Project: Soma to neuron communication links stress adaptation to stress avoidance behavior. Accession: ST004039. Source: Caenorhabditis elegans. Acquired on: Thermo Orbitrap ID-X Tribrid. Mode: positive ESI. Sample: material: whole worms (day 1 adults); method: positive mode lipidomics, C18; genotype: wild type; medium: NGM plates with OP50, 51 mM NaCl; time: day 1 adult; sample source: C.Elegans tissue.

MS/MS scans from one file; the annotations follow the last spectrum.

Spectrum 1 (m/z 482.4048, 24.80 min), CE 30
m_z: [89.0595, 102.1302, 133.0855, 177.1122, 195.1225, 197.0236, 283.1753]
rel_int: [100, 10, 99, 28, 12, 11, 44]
label: [null, null, null, null, "C8H19O5+", null, "C12H27O7+"]
Spectrum 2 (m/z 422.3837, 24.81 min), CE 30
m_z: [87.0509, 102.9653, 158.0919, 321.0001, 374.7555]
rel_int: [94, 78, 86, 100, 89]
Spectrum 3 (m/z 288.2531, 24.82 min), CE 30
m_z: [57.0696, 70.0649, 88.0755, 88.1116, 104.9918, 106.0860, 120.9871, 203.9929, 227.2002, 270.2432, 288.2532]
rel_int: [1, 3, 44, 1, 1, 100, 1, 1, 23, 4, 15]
label: [null, "C4H8N+", "C4H10NO+", null, null, "C4H12NO2+", null, null, "C14H27O2+", null, "C16H34NO3+ (precursor)"]
Spectrum 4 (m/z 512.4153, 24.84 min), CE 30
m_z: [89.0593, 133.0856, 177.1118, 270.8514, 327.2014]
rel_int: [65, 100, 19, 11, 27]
label: ["C4H9O2+", "C6H13O3+", "C8H17O4+", null, "C14H31O8+"]
Spectrum 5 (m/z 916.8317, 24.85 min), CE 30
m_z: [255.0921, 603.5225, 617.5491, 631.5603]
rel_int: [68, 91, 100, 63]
label: [null, "C38H69NO4+•", "C40H73O4+", null]
Spectrum 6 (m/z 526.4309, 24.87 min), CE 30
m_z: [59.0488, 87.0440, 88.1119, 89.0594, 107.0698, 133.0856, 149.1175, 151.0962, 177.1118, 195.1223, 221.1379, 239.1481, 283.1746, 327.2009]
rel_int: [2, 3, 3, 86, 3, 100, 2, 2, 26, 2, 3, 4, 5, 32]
label: [null, null, null, null, null, null, null, null, null, null, null, "C10H23O6+", "C12H27O7+", "C14H31O8+"]
Spectrum 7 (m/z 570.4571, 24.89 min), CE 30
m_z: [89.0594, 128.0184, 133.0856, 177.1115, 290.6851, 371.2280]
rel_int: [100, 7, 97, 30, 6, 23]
label: ["C4H9O2+", null, "C6H13O3+", "C8H17O4+", null, null]
Spectrum 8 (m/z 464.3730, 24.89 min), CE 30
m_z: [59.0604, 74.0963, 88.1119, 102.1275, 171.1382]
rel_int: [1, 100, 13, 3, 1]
label: [null, "C4H12N+", "C5H14N+", null, null]
Spectrum 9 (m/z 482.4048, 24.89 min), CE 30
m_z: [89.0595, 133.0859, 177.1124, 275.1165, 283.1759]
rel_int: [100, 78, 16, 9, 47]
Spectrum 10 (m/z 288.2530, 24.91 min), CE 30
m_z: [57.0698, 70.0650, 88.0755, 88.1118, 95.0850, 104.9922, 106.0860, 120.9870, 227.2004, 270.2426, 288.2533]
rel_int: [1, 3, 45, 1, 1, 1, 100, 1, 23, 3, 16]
label: [null, "C4H8N+", "C4H10NO+", null, null, null, "C4H12NO2+", null, "C14H27O2+", "C16H32NO2+", "C16H34NO3+ (precursor)"]
Spectrum 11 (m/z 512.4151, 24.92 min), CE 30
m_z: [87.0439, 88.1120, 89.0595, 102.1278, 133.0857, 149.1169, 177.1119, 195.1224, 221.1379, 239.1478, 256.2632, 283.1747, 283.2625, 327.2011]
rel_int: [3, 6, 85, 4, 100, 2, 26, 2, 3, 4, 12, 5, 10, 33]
label: [null, null, "C4H9O2+", null, "C6H13O3+", null, "C8H17O4+", null, null, "C10H23O6+", "C16H34NO+", "C12H27O7+", null, "C14H31O8+"]
Spectrum 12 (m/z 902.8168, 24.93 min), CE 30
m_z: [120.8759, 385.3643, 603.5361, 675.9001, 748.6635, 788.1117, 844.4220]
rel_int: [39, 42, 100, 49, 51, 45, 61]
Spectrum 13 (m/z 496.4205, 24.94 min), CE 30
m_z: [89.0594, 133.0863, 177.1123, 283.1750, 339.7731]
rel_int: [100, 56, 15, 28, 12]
label: [null, null, null, "C12H27O7+", null]
Spectrum 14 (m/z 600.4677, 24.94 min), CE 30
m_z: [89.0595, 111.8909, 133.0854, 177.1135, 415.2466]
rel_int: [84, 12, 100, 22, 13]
label: ["C4H9O2+", null, "C6H13O3+", "C11H15NO+•", null]
Spectrum 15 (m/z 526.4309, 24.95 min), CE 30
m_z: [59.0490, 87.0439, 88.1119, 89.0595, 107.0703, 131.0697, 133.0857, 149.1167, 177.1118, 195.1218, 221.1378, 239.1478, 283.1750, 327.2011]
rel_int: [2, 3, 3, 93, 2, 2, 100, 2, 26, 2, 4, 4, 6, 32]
label: [null, null, null, null, null, null, null, null, null, null, null, null, "C12H27O7+", "C14H31O8+"]
Spectrum 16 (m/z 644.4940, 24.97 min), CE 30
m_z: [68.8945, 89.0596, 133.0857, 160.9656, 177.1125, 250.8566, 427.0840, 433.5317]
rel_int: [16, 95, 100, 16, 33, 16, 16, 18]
label: [null, "C4H9O2+", "C6H13O3+", null, "C8H17O4+", null, null, null]
Spectrum 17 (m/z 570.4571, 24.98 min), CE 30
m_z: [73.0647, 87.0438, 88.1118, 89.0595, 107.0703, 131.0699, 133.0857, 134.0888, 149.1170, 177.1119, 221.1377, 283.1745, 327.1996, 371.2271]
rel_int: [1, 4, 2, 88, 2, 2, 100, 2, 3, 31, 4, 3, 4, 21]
label: [null, "C4H7O2+", null, "C4H9O2+", null, null, "C6H13O3+", null, null, "C8H17O4+", "C10H21O5+", null, null, "C16H35O9+"]
Spectrum 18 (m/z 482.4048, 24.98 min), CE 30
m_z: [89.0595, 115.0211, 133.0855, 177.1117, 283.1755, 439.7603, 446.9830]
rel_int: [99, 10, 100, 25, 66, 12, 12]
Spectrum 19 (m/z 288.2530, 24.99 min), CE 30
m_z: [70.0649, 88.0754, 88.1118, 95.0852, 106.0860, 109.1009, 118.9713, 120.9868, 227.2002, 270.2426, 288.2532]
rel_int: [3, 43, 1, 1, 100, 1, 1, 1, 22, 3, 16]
label: ["C4H8N+", "C4H10NO+", null, null, "C4H12NO2+", null, null, null, "C14H27O2+", "C16H32NO2+", "C16H34NO3+ (precursor)"]
Spectrum 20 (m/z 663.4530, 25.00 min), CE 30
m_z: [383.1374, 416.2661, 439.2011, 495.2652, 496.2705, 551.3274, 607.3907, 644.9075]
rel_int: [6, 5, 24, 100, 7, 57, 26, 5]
label: [null, null, "C26H32O4P+", "C30H40O4P+", null, "C34H48O4P+", "C38H56O4P+", null]

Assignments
1 (482.4048): Likely formula C25H52O7 ([M+NH4]+, ion C25H56NO7+). Class: Organooxygen compounds.
Chance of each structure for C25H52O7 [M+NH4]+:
  CCCCCCCCCCCCCOCCOCCOCCOCCOCCOCCO, p=28%
  CCCCCCCCCCCC(C)OCCOCCOCCOCCOCCOCCO (in silico), p=6%
  none of these, p=66%
2 (422.3837): No annotation.
3 (288.2531): Neutral formula C16H33NO3 ([M+H]+); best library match Lauryl diethanolamide, SMILES C(C)CCCCCCCCCC(=O)N(CCO)CCO. The spectrum does not place double bonds or branches. Compound class: Lipids and lipid-like molecules > Fatty Acyls.
4 (512.4153): Likely formula C26H54O8 ([M+NH4]+, ion C26H58NO8+). Class: Organooxygen compounds.
Chance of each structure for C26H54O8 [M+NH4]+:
  Dodecylheptaglycol, CCCCCCCCCCCCOCCOCCOCCOCCOCCOCCOCCO, p=30%
  CCCCCCCCCCC(C)OCCOCCOCCOCCOCCOCCOCCO (in silico), p=5%
  none of these, p=65%
5 (916.8317): Ion formula C58H110NO6+; adduct and structure open. Class: Glycerolipids.
6 (526.4309): Likely formula C27H56O8 ([M+NH4]+, ion C27H60NO8+). Class: Organooxygen compounds.
Chance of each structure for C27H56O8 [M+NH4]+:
  CCCCCCCCCCCCCOCCOCCOCCOCCOCCOCCOCCO, p=19%
  CCCCCCCCCCCC(C)OCCOCCOCCOCCOCCOCCOCCO (in silico), p=10%
  none of these, p=71%
7 (570.4571): Likely formula C29H60O9 ([M+NH4]+, ion C29H64NO9+). Class: Organooxygen compounds.
Chance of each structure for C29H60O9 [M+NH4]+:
  CCCCCCCCCCCC(C)OCCOCCOCCOCCOCCOCCOCCOCCO, p=26%
  CCCCCCCCCCCCCOCCOCCOCCOCCOCCOCCOCCOCCO, p=14%
  CCCCCCCCCCC(CC)OCCOCCOCCOCCOCCOCCOCCOCCO (in silico), p=4%
  CCCCCCC(CCCCCC)OCCOCCOCCOCCOCCOCCOCCOCCO (in silico), p=3%
  none of these, p=53%
8 (464.3730): Ion formula probably C28H50NO4+.
9 (482.4048): Likely formula C25H52O7 ([M+NH4]+, ion C25H56NO7+). Class: Organooxygen compounds.
Chance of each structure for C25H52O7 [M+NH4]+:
  CCCCCCCCCCCCCOCCOCCOCCOCCOCCOCCO, p=28%
  CCCCCCCCCCCC(C)OCCOCCOCCOCCOCCOCCO (in silico), p=6%
  none of these, p=66%
10 (288.2530): Putatively Lauryl diethanolamide (C16H33NO3, [M+H]+): CCCCCCCCCCCC(=O)N(CCO)CCO Branching and double-bond position are not determined by this spectrum. Class: Lipids and lipid-like molecules > Fatty Acyls.
11 (512.4151): Likely formula C26H54O8 ([M+NH4]+, ion C26H58NO8+). Class: Organooxygen compounds.
Chance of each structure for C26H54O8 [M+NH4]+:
  Dodecylheptaglycol, CCCCCCCCCCCCOCCOCCOCCOCCOCCOCCOCCO, p=30%
  CCCCCCCCCCC(C)OCCOCCOCCOCCOCCOCCOCCO (in silico), p=5%
  none of these, p=65%
12 (902.8168): [M+NH4]+ of TG 54:3, C57H104O6 (rule-based lipid annotation).
13 (496.4205): Likely formula C26H54O7 ([M+NH4]+, ion C26H58NO7+). Class: Organooxygen compounds.
Chance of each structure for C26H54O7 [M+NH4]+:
  3,6,9,12,15,18-Hexaoxadotriacontan-1-ol, CCCCCCCCCCCCCCOCCOCCOCCOCCOCCOCCO, p=30%
  CCCCCCCCCCCCC(C)OCCOCCOCCOCCOCCOCCO (in silico), p=7%
  none of these, p=63%
14 (600.4677): Ion formula C30H66NO10+; adduct and structure open. Class: Organooxygen compounds.
15 (526.4309): Likely formula C27H56O8 ([M+NH4]+, ion C27H60NO8+). Class: Organooxygen compounds.
Chance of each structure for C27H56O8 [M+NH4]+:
  CCCCCCCCCCCCCOCCOCCOCCOCCOCCOCCOCCO, p=19%
  CCCCCCCCCCCC(C)OCCOCCOCCOCCOCCOCCOCCO (in silico), p=10%
  none of these, p=71%
16 (644.4940): Likely formula C32H66O11 ([M+NH4]+, ion C32H70NO11+). Class: Organooxygen compounds.
Chance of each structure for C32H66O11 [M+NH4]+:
  CCCCCCCCCCCCOCCOCCOCCOCCOCCOCCOCCOCCOCCOCCO, p=45%
  CCCCCCCCCCCCC(O)COCCOCCOCCOCCOCCOCCOCCOCCOCCO, p=3%
  none of these, p=52%
17 (570.4571): Likely formula C29H60O9 ([M+NH4]+, ion C29H64NO9+). Class: Organooxygen compounds.
Chance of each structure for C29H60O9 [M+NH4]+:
  CCCCCCCCCCCC(C)OCCOCCOCCOCCOCCOCCOCCOCCO, p=26%
  CCCCCCCCCCCCCOCCOCCOCCOCCOCCOCCOCCOCCO, p=14%
  CCCCCCCCCCC(CC)OCCOCCOCCOCCOCCOCCOCCOCCO (in silico), p=4%
  CCCCCCC(CCCCCC)OCCOCCOCCOCCOCCOCCOCCOCCO (in silico), p=3%
  none of these, p=53%
18 (482.4048): Likely formula C25H52O7 ([M+NH4]+, ion C25H56NO7+). Class: Organooxygen compounds.
Chance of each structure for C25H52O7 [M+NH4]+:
  CCCCCCCCCCCCCOCCOCCOCCOCCOCCOCCO, p=28%
  CCCCCCCCCCCC(C)OCCOCCOCCOCCOCCOCCO (in silico), p=6%
  none of these, p=66%
19 (288.2530): C16H33NO3, seen as [M+H]+. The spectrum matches Lauryl diethanolamide, CCCCCCCCCCCC(=O)N(CCO)CCO (MSI level 2). The spectrum does not place double bonds or branches. Belongs to Lipids and lipid-like molecules / Fatty Acyls.
20 (663.4530): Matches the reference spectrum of Tris(2,4-di-tert-butylphenyl)phosphate. Formula C42H63O4P, ion [M+H]+, structure CC(C)(C)c1ccc(OP(=O)(Oc2ccc(C(C)(C)C)cc2C(C)(C)C)Oc2ccc(C(C)(C)C)cc2C(C)(C)C)c(C(C)(C)C)c1. Compound class: Organic acids and derivatives > Organic phosphoric acids and derivatives.
